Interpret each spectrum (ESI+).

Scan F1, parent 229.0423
(86.006, 22) = C3H4NS+ loss of C9H5NO;(89.038, 18) = C7H5+ loss of C5H4N2OS;(116.049, 30) = C8H6N+ loss of C4H3NOS;(144.044, 100) = C9H6NO+ loss of C3H3NS;(145.047, 7)
Ion C12H9N2OS+, likely [M+H]+ of C12H8N2OS; structure open. Class: Indoles and derivatives. Retention time: 7.8 min.
Structure candidates for C12H8N2OS [M+H]+, most likely first: Indothiazinone, O=C(c1nccs1)c1c[nH]c2ccccc12 30%; O=C(c1cncs1)c1c[nH]c2ccccc12 (in silico) 6%; not listed 64%

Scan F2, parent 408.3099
(95.085, 5) = C7H11+;(100.075, 6) = C5H10NO+;(105.070, 7) = C8H9+;(107.085, 5) = C8H11+;(119.085, 7) = C9H11+;(145.100, 6);(157.101, 7) = C12H13+;(159.116, 7) = C12H15+;(171.116, 5) = C13H15+;(185.132, 5) = C14H17+;(199.147, 6) = C15H19+;(209.132, 5) = C16H17+ loss of C8H25NO4;(319.241, 8) = C24H31+ loss of H11NO4;(337.251, 36);(338.254, 8);(354.278, 100) = C24H36NO+ loss of 3 H2O;(355.281, 25);(372.288, 18) = C24H38NO2+ loss of 2 H2O
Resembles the [M+H]+ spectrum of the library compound (CC(CCC(=O)OCCN)C1CCC2C3C(O)CC4CC(O)CCC4(C)C3CC(O)C12C, m/z 452.3370); the precursor differs by -C2H4O. (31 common, 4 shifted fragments) That gives C24H41NO4 ([M+H]+). The formula is firmer than the structure. Retention time: 7.8 min.

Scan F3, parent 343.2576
(74.060, 9) = C3H8NO+;(81.070, 8) = C6H9+;(84.081, 11) = C5H10N+;(86.096, 26) = C5H12N+;(95.085, 9) = C7H11+;(99.080, 9) = C6H11O+;(109.101, 12) = C8H13+;(112.112, 6) = C7H14N+;(140.143, 67) = C9H18N+;(141.146, 6);(158.152, 11);(168.101, 8) = C9H14NO2+ loss of C9H21NO2;(181.134, 10) = C10H17N2O+ loss of C8H18O3;(196.134, 10) = C11H18NO2+ loss of C7H17NO2;(209.164, 16) = C12H21N2O+ loss of C6H14O3;(307.237, 100) = C18H31N2O2+ loss of 2 H2O;(308.240, 13);(325.247, 10) = C18H33N2O3+ loss of H2O
Ion C18H35N2O4+, likely [M+H]+ of C18H34N2O4; structure open. Retention time: 7.8 min.

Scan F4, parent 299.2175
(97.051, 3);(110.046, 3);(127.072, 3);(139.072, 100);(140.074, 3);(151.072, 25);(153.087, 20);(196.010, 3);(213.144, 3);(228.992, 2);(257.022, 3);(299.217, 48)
Ion C13H27N6O2+, likely [M+H]+ of C13H26N6O2; structure open. Class: Triazines. Retention time: 7.8 min.
Structure candidates for C13H26N6O2 [M+H]+, most likely first: 2-N,4-N-bis(butoxymethyl)-1,3,5-triazine-2,4,6-triamine, CCCCOCNc1nc(N)nc(NCOCCCC)n1 42%; 2-N,2-N-bis(butoxymethyl)-1,3,5-triazine-2,4,6-triamine, CCCCOCN(COCCCC)c1nc(N)nc(N)n1 22%; not listed 36%

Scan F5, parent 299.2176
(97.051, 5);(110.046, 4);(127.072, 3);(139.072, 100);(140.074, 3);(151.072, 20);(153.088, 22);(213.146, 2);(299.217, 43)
Ion C13H27N6O2+, likely [M+H]+ of C13H26N6O2; structure open. Class: Triazines. Retention time: 7.9 min.
Structure candidates for C13H26N6O2 [M+H]+, most likely first: 2-N,4-N-bis(butoxymethyl)-1,3,5-triazine-2,4,6-triamine, CCCCOCNc1nc(N)nc(NCOCCCC)n1 42%; 2-N,2-N-bis(butoxymethyl)-1,3,5-triazine-2,4,6-triamine, CCCCOCN(COCCCC)c1nc(N)nc(N)n1 22%; not listed 36%

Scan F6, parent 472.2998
(100.040, 8) = C4H6NO2+;(100.113, 16) = C6H14N+;(111.080, 13) = C7H11O+;(123.116, 15) = C9H15+;(130.049, 61) = C5H8NO3+;(139.075, 60) = C8H11O2+;(150.091, 45) = C9H12NO+;(151.076, 12) = C9H11O2+;(156.102, 8) = C8H14NO2+;(172.060, 34) = C7H10NO4+;(198.110, 10);(209.126, 10);(228.121, 18) = C11H18NO4+;(245.149, 100) = C11H21N2O4+;(314.170, 18) = C14H24N3O5+ loss of C9H18O2;(454.290, 49) = C23H40N3O6+ loss of H2O;(455.292, 11);(472.300, 11) = C23H42N3O7+ (precursor)
Ion C23H42N3O7+, likely [M+H]+ of C23H41N3O7; structure open. Retention time: 7.9 min.

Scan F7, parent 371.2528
(60.044, 11) = C2H6NO+;(81.069, 9) = C6H9+;(84.080, 100) = C5H10N+;(95.085, 19) = C7H11+;(102.054, 19) = C4H8NO2+;(109.101, 40) = C8H13+;(123.080, 18) = C8H11O+;(141.090, 28) = C8H13O2+;(144.138, 8) = C8H18NO+;(158.117, 52) = C8H16NO2+;(186.148, 18) = C10H20NO2+ loss of C9H15NO3;(196.132, 53) = C11H18NO2+ loss of C8H17NO3;(209.128, 19) = C11H17N2O2+ loss of C8H18O3;(213.159, 13) = C11H21N2O2+ loss of C8H14O3;(214.143, 42) = C11H20NO3+ loss of C8H15NO2;(227.138, 22) = C11H19N2O3+ loss of C8H16O2;(335.232, 27) = C19H31N2O3+ loss of 2 H2O;(353.242, 40) = C19H33N2O4+ loss of H2O
Ion formula C19H35N2O5+; adduct and structure open. Retention time: 7.9 min.

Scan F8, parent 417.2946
(81.069, 11) = C6H9+;(86.096, 15) = C5H12N+;(87.055, 7) = C3H7N2O+;(100.112, 7) = C6H14N+;(109.100, 6) = C8H13+;(111.055, 4) = C5H7N2O+;(123.117, 8) = C9H15+;(154.122, 9) = C9H16NO+;(155.118, 5) = C8H15N2O+;(259.165, 10) = C12H23N2O4+ loss of C9H18O2;(363.297, 4);(381.275, 6) = C21H37N2O4+ loss of 2 H2O;(381.312, 11);(383.288, 12);(399.284, 100) = C21H39N2O5+ loss of H2O;(400.285, 15);(401.218, 14);(401.283, 5)
Tentative composition C21H41N2O6+. Another ion of the same compound would help confirm this. Retention time: 7.9 min.

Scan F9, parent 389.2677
(81.069, 10) = C6H9+;(93.069, 13) = C7H9+;(95.085, 12) = C7H11+;(100.112, 8);(105.069, 15) = C8H9+;(119.084, 8) = C9H11+;(133.101, 14) = C10H13+;(143.085, 11) = C11H11+;(145.100, 16) = C11H13+;(155.086, 9) = C12H11+;(169.100, 10) = C13H13+;(245.153, 15) = C16H21O2+ loss of C8H16O2;(271.168, 11) = C18H23O2+ loss of C6H14O2;(335.236, 40) = C24H31O+ loss of 3 H2O;(353.246, 100) = C24H33O2+ loss of 2 H2O;(354.251, 15);(371.257, 43) = C24H35O3+ loss of H2O;(389.268, 15) = C24H37O4+ (precursor)
Ion formula C24H37O4+; adduct and structure open. Class: Steroids and steroid derivatives. Retention time: 7.9 min.

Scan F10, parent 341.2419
(60.044, 9) = C2H6NO+;(69.069, 3);(72.082, 4);(82.065, 5) = C5H8N+;(97.065, 3);(99.080, 9) = C6H11O+;(100.076, 100) = C5H10NO+;(109.101, 3);(111.116, 8) = C8H15+;(139.111, 42) = C9H15O+;(156.138, 32) = C9H18NO+ loss of C9H15NO3;(158.118, 9) = C8H16NO2+ loss of C10H17NO2;(168.101, 20) = C9H14NO2+ loss of C9H19NO2;(186.112, 12) = C9H16NO3+ loss of C9H17NO;(225.160, 11) = C12H21N2O2+ loss of C6H12O2;(243.170, 4);(281.169, 3);(323.232, 9) = C18H31N2O3+ loss of H2O
Ion formula C18H33N2O4+; adduct and structure open. Retention time: 7.9 min.

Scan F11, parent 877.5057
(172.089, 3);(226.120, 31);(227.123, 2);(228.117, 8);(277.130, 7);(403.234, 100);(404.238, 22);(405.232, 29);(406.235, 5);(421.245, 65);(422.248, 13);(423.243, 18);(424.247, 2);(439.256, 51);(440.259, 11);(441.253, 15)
Not annotated. Retention time: 8.0 min.

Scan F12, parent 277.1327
(91.054, 5) = C7H7+ loss of C11H10N2O;(115.054, 5) = C9H7+ loss of C9H10N2O;(117.058, 3);(128.061, 11) = C10H8+•;(129.069, 7) = C10H9+ loss of C8H8N2O;(130.066, 2);(144.080, 2) = C10H10N+ loss of C8H7NO;(145.065, 2) = C10H9O+ loss of C8H8N2;(154.064, 5) = C11H8N+ loss of C7H9NO;(155.061, 8) = C10H7N2+ loss of C8H10O;(156.079, 4) = C11H10N+ loss of C7H7NO;(172.075, 2) = C11H10NO+ loss of C7H7N;(183.091, 20) = C12H11N2+ loss of C6H6O;(184.094, 2);(199.086, 16) = C12H11N2O+ loss of C6H6;(201.101, 5) = C12H13N2O+ loss of C6H4;(212.059, 3);(277.132, 100) = C18H17N2O+ (precursor)
Ion formula C18H17N2O+; adduct and structure open. Retention time: 8.0 min.

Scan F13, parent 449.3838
(100.112, 12) = C6H14N+;(143.118, 8) = C7H15N2O+;(225.196, 100) = C13H25N2O+;(226.199, 22)
Ion formula C26H49N4O2+; adduct and structure open. Class: Organic carbonic acids and derivatives. Retention time: 8.0 min.

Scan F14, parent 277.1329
(91.054, 4) = C7H7+ loss of C11H10N2O;(103.052, 2);(105.044, 4) = C6H5N2+ loss of C12H12O;(115.054, 6) = C9H7+ loss of C9H10N2O;(117.058, 3);(128.061, 8) = C10H8+•;(129.070, 7) = C10H9+ loss of C8H8N2O;(145.067, 3);(154.064, 5) = C11H8N+ loss of C7H9NO;(155.060, 5) = C10H7N2+ loss of C8H10O;(156.080, 3) = C11H10N+ loss of C7H7NO;(172.075, 3) = C11H10NO+ loss of C7H7N;(183.090, 16) = C12H11N2+ loss of C6H6O;(199.085, 17) = C12H11N2O+ loss of C6H6;(201.049, 4);(201.101, 6) = C12H13N2O+ loss of C6H4;(219.053, 2);(277.132, 100) = C18H17N2O+ (precursor)
Ion formula C18H17N2O+; adduct and structure open. Retention time: 8.0 min.

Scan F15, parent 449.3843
(83.086, 3);(100.112, 21) = C6H14N+;(143.118, 13) = C7H15N2O+;(225.196, 100) = C13H25N2O+;(226.199, 31);(227.202, 2)
Ion formula C26H49N4O2+; adduct and structure open. Class: Organic carbonic acids and derivatives. Retention time: 8.0 min.

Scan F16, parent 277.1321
(91.054, 11) = C7H7+ loss of C11H10N2O;(103.054, 12) = C8H7+ loss of C10H10N2O;(115.054, 8) = C9H7+ loss of C9H10N2O;(117.069, 16) = C9H9+ loss of C9H8N2O;(128.062, 4);(129.070, 2);(130.065, 9) = C9H8N+ loss of C9H9NO;(131.071, 2);(143.072, 12) = C10H9N+•;(144.080, 22) = C10H10N+ loss of C8H7NO;(154.064, 4);(155.060, 12) = C10H7N2+ loss of C8H10O;(171.091, 9) = C11H11N2+ loss of C7H6O;(199.086, 100) = C12H11N2O+ loss of C6H6;(200.090, 8);(277.132, 95) = C18H17N2O+ (precursor)
Ion formula C18H17N2O+; adduct and structure open. Class: Diazines. Retention time: 8.0 min.

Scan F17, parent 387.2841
(60.045, 17) = C2H6NO+;(81.070, 36) = C6H9+;(84.081, 8) = C5H10N+;(86.059, 8) = C4H8NO+;(87.056, 7) = C3H7N2O+;(99.080, 7) = C6H11O+;(104.070, 35) = C4H10NO2+;(111.056, 8) = C5H7N2O+;(123.116, 28) = C9H15+;(125.096, 13) = C8H13O+;(160.132, 25) = C8H18NO2+;(210.148, 33) = C12H20NO2+ loss of C8H19NO3;(211.145, 22) = C11H19N2O2+ loss of C9H20O3;(228.158, 14) = C12H22NO3+ loss of C8H17NO2;(229.154, 9) = C11H21N2O3+ loss of C9H18O2;(351.263, 100) = C20H35N2O3+ loss of 2 H2O;(352.268, 20);(369.273, 45) = C20H37N2O4+ loss of H2O
Ion formula C20H39N2O5+; adduct and structure open. Another ion of the same compound would help confirm this. Retention time: 8.0 min.

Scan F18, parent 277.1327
(91.054, 13) = C7H7+ loss of C11H10N2O;(103.054, 16) = C8H7+ loss of C10H10N2O;(115.054, 13) = C9H7+ loss of C9H10N2O;(117.070, 18) = C9H9+ loss of C9H8N2O;(127.054, 3);(128.061, 4);(129.069, 2);(130.065, 10) = C9H8N+ loss of C9H9NO;(143.073, 17) = C10H9N+•;(144.080, 31) = C10H10N+ loss of C8H7NO;(145.083, 3);(154.065, 5) = C11H8N+ loss of C7H9NO;(155.060, 16) = C10H7N2+ loss of C8H10O;(171.091, 15) = C11H11N2+ loss of C7H6O;(172.075, 3);(199.086, 100) = C12H11N2O+ loss of C6H6;(200.089, 12);(277.133, 98) = C18H17N2O+ (precursor)
Ion formula C18H17N2O+; adduct and structure open. Class: Diazines. Retention time: 8.0 min.

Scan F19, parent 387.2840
(60.045, 12) = C2H6NO+;(81.070, 30) = C6H9+;(86.060, 6) = C4H8NO+;(104.070, 39) = C4H10NO2+;(107.085, 7) = C8H11+;(111.054, 7) = C5H7N2O+;(123.117, 26) = C9H15+;(125.096, 11) = C8H13O+;(160.132, 25) = C8H18NO2+;(210.148, 34) = C12H20NO2+ loss of C8H19NO3;(211.145, 23) = C11H19N2O2+ loss of C9H20O3;(228.159, 20) = C12H22NO3+ loss of C8H17NO2;(229.154, 12) = C11H21N2O3+ loss of C9H18O2;(351.263, 100) = C20H35N2O3+ loss of 2 H2O;(352.266, 16);(353.278, 9);(369.273, 45) = C20H37N2O4+ loss of H2O;(370.278, 9)
Ion formula C20H39N2O5+; adduct and structure open. Another ion of the same compound would help confirm this. Retention time: 8.0 min.

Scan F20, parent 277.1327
(91.054, 13) = C7H7+ loss of C11H10N2O;(103.054, 17) = C8H7+ loss of C10H10N2O;(115.054, 12) = C9H7+ loss of C9H10N2O;(117.069, 17) = C9H9+ loss of C9H8N2O;(127.054, 3);(128.061, 4);(129.069, 2);(130.065, 10) = C9H8N+ loss of C9H9NO;(143.072, 16) = C10H9N+•;(144.080, 30) = C10H10N+ loss of C8H7NO;(145.083, 2);(154.064, 6) = C11H8N+ loss of C7H9NO;(155.060, 16) = C10H7N2+ loss of C8H10O;(171.091, 14) = C11H11N2+ loss of C7H6O;(172.076, 2);(199.086, 100) = C12H11N2O+ loss of C6H6;(200.089, 12);(277.133, 99) = C18H17N2O+ (precursor)
Ion formula C18H17N2O+; adduct and structure open. Class: Diazines. Retention time: 8.1 min.

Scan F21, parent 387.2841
(60.045, 10) = C2H6NO+;(81.070, 23) = C6H9+;(84.080, 6) = C5H10N+;(86.060, 8) = C4H8NO+;(87.056, 6) = C3H7N2O+;(104.070, 29) = C4H10NO2+;(111.055, 8) = C5H7N2O+;(123.116, 17) = C9H15+;(125.096, 10) = C8H13O+;(160.132, 18) = C8H18NO2+;(210.148, 30) = C12H20NO2+ loss of C8H19NO3;(211.144, 20) = C11H19N2O2+ loss of C9H20O3;(228.158, 14) = C12H22NO3+ loss of C8H17NO2;(229.156, 7) = C11H21N2O3+ loss of C9H18O2;(351.263, 100) = C20H35N2O3+ loss of 2 H2O;(352.266, 13);(369.273, 42) = C20H37N2O4+ loss of H2O;(370.277, 6)
Ion formula C20H39N2O5+; adduct and structure open. Another ion of the same compound would help confirm this. Retention time: 8.1 min.

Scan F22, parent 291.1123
(77.038, 5) = C6H5+;(91.054, 4) = C7H7+;(95.049, 9) = C6H7O+ loss of C12H8N2O;(105.034, 70) = C7H5O+ loss of C11H10N2O;(106.038, 4);(125.034, 3) = C5H5N2O2+ loss of C13H10;(185.070, 4) = C11H9N2O+ loss of C7H6O;(203.082, 8) = C11H11N2O2+ loss of C7H4;(213.065, 2);(263.118, 17) = C17H15N2O+ loss of CO;(264.122, 2);(291.112, 100) = C18H15N2O2+ (precursor)
Ion C18H15N2O2+, likely [M+H]+ of C18H14N2O2; structure open. Retention time: 8.1 min.

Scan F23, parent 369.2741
(81.070, 17) = C6H9+;(84.081, 7) = C5H10N+;(87.055, 7) = C3H7N2O+;(97.040, 8) = C4H5N2O+;(100.111, 5) = C6H14N+;(102.091, 18) = C5H12NO+;(109.100, 4);(111.055, 12) = C5H7N2O+;(123.117, 11) = C9H15+;(125.095, 6) = C8H13O+;(210.149, 7) = C12H20NO2+ loss of C8H17NO2;(211.144, 39) = C11H19N2O2+ loss of C9H18O2;(212.128, 3);(227.175, 3);(333.253, 9) = C20H33N2O2+ loss of 2 H2O;(351.263, 100) = C20H35N2O3+ loss of H2O;(352.267, 15);(353.281, 5)
Ion formula C20H37N2O4+; adduct and structure open. Retention time: 8.1 min.

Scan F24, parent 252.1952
(55.055, 5) = C4H7+ loss of C11H19NO2;(83.085, 6) = C6H11+ loss of C9H15NO2;(91.054, 8) = C7H7+ loss of C8H19NO2;(93.070, 7) = C7H9+ loss of C8H17NO2;(94.065, 6) = C6H8N+ loss of C9H18O2;(96.044, 4);(97.052, 7);(105.045, 3);(107.087, 4);(110.096, 6) = C7H12N+ loss of C8H14O2;(112.075, 8) = C6H10NO+ loss of C9H16O;(134.096, 3);(152.106, 30) = C9H14NO+ loss of C6H12O;(170.117, 100) = C9H16NO2+ loss of C6H10;(171.120, 11);(234.185, 23) = C15H24NO+ loss of H2O;(235.189, 5);(252.196, 69) = C15H26NO2+ (precursor)
Ion formula C15H26NO2+; adduct and structure open. Retention time: 8.1 min.

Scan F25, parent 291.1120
(77.039, 4) = C6H5+;(91.053, 4) = C7H7+;(95.049, 9) = C6H7O+ loss of C12H8N2O;(105.033, 75) = C7H5O+ loss of C11H10N2O;(106.037, 3);(125.034, 3);(130.064, 2);(185.070, 4) = C11H9N2O+ loss of C7H6O;(203.082, 7) = C11H11N2O2+ loss of C7H4;(263.117, 14) = C17H15N2O+ loss of CO;(264.120, 2);(291.111, 100) = C18H15N2O2+ (precursor)
Ion C18H15N2O2+, likely [M+H]+ of C18H14N2O2; structure open. Retention time: 8.1 min.

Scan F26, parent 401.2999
(60.044, 12) = C2H6NO+;(81.070, 20) = C6H9+;(84.081, 20) = C5H10N+;(87.055, 10) = C3H7N2O+;(100.112, 11) = C6H14N+;(102.091, 79) = C5H12NO+;(112.038, 9) = C5H6NO2+;(123.116, 15) = C9H15+;(158.154, 12) = C9H20NO+;(212.165, 9) = C12H22NO2+ loss of C9H19NO3;(216.157, 8) = C11H22NO3+ loss of C10H19NO2;(226.143, 21) = C12H20NO3+ loss of C9H21NO2;(244.151, 9);(365.278, 100) = C21H37N2O3+ loss of 2 H2O;(366.283, 15);(383.290, 38) = C21H39N2O4+ loss of H2O;(384.291, 9);(401.299, 12) = C21H41N2O5+ (precursor)
Ion C21H41N2O5+, likely [M+H]+ of C21H40N2O5; structure open. Retention time: 8.1 min.

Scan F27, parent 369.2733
(81.070, 16) = C6H9+;(84.081, 16) = C5H10N+;(87.055, 9) = C3H7N2O+;(97.101, 7) = C7H13+;(102.091, 67) = C5H12NO+;(111.055, 9) = C5H7N2O+;(120.043, 8) = C7H6NO+;(123.116, 17) = C9H15+;(125.096, 8) = C8H13O+;(153.102, 7) = C8H13N2O+;(194.117, 7) = C11H16NO2+ loss of C9H21NO2;(210.148, 10) = C12H20NO2+ loss of C8H17NO2;(211.143, 30) = C11H19N2O2+ loss of C9H18O2;(212.128, 10) = C11H18NO3+ loss of C9H19NO;(227.173, 7) = C12H23N2O2+ loss of C8H14O2;(333.252, 41) = C20H33N2O2+ loss of 2 H2O;(351.263, 100) = C20H35N2O3+ loss of H2O;(352.265, 19)
Ion formula C20H37N2O4+; adduct and structure open. Retention time: 8.1 min.

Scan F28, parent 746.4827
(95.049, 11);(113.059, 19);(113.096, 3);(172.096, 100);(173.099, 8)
Unknown. Retention time: 8.1 min.

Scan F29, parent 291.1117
(77.038, 4) = C6H5+;(91.053, 5) = C7H7+;(95.048, 10) = C6H7O+ loss of C12H8N2O;(100.112, 2);(105.033, 70) = C7H5O+ loss of C11H10N2O;(106.036, 5);(125.033, 3);(185.071, 4) = C11H9N2O+ loss of C7H6O;(203.081, 6) = C11H11N2O2+ loss of C7H4;(263.117, 13) = C17H15N2O+ loss of CO;(264.119, 2);(291.111, 100) = C18H15N2O2+ (precursor)
Ion C18H15N2O2+, likely [M+H]+ of C18H14N2O2; structure open. Retention time: 8.1 min.

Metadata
Source: Streptomyces sp. BRA-346
Mass spectrometer: ESI-qQTOF Impact II
Treatment: procaine
Dose: 100 uM
Medium: A1 medium
Project: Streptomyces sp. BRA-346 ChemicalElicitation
